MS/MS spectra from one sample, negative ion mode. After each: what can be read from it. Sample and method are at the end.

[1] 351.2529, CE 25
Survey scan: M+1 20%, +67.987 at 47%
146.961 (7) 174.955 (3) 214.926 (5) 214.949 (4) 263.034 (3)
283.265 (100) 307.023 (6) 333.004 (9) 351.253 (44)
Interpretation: Ion formula C19H36NaO4-; adduct and structure open. Another ion of the same compound would help confirm this. Retention time: 6.4 min.
Fragment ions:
- 351.253 C19H36NaO4- precursor
- 283.265 C18H35O2-

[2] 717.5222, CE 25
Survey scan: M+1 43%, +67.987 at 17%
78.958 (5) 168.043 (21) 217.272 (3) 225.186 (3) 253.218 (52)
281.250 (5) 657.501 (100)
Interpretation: [M+HCOO]- of SM 32:2;O2, C37H73N2O6P (rule-based lipid annotation). Retention time: 6.6 min.
Fragment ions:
- 657.501 C36H70N2O6P-
- 281.250 C18H33O2-
- 253.218 C16H29O2-
- 168.043 C4H11NO4P-
- 78.958 O3P-

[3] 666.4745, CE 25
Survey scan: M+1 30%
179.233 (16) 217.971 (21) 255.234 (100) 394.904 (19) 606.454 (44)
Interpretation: Ion formula C34H69NO9P-; adduct and structure open. Retention time: 6.4 min.
Fragment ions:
- 606.454 C32H65NO7P-
- 255.234 C16H31O2-
- 217.971 C2H5NO9P-

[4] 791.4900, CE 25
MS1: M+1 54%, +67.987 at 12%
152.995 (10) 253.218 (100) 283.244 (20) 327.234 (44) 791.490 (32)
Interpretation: phosphatidylglycerol (or its isomer BMP); PG 16:1_22:6; C44H73O10P; [M-H]-. Double-bond positions are not determined. Retention time: 6.4 min.
Fragment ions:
- 791.490 C44H72O10P- precursor
- 327.234 C22H31O2-
- 283.244 C21H31-
- 253.218 C16H29O2-
- 152.995 C3H6O5P-

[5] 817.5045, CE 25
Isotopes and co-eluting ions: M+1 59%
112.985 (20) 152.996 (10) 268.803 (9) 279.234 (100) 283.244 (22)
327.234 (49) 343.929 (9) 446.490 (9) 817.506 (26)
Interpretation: Level 3: PG 18:2_22:6 | C46H75O10P | [M-H]-. Retention time: 6.5 min.
Fragment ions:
- 817.506 C46H74O10P- precursor
- 327.234 C22H31O2-
- 283.244 C21H31-
- 279.234 C18H31O2-
- 152.996 C3H6O5P-

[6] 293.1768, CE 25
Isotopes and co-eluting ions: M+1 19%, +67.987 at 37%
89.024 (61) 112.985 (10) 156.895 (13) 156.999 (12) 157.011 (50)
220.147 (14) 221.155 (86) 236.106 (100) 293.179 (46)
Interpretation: Ion C17H25O4-, likely [M-H]- of C17H26O4; structure open. Retention time: 6.4 min.
Fragment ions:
- 293.179 C17H25O4- precursor
- 236.106 C13H16O4-•
- 221.155 C14H21O2-
- 220.147 C14H20O2-•

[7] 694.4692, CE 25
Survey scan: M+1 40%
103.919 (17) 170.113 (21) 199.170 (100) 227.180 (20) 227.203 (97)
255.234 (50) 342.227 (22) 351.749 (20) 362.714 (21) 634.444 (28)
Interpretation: Head-group and chain ions give phosphatidylcholine: PC 12:0_14:0, C34H68NO8P, [M+HCOO]-. Branching and the place of the chain on the backbone are not determined. Retention time: 6.6 min.
Fragment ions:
- 255.234 C16H31O2-
- 227.203 C14H27O2-
- 227.180 C17H23-
- 199.170 C12H23O2-

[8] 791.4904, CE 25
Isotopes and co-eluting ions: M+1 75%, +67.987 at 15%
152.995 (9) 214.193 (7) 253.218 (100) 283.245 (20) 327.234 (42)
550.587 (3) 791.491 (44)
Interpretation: Lipid: PG 16:1_22:6 (C44H73O10P, [M-H]-). Double-bond positions are not determined. Retention time: 6.5 min.
Fragment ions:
- 791.491 C44H72O10P- precursor
- 327.234 C22H31O2-
- 253.218 C16H29O2-
- 152.995 C3H6O5P-

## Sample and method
Organism or sample type: Homo sapiens
Mass spectrometer: ABI Sciex 6600 TripleTOF
Sample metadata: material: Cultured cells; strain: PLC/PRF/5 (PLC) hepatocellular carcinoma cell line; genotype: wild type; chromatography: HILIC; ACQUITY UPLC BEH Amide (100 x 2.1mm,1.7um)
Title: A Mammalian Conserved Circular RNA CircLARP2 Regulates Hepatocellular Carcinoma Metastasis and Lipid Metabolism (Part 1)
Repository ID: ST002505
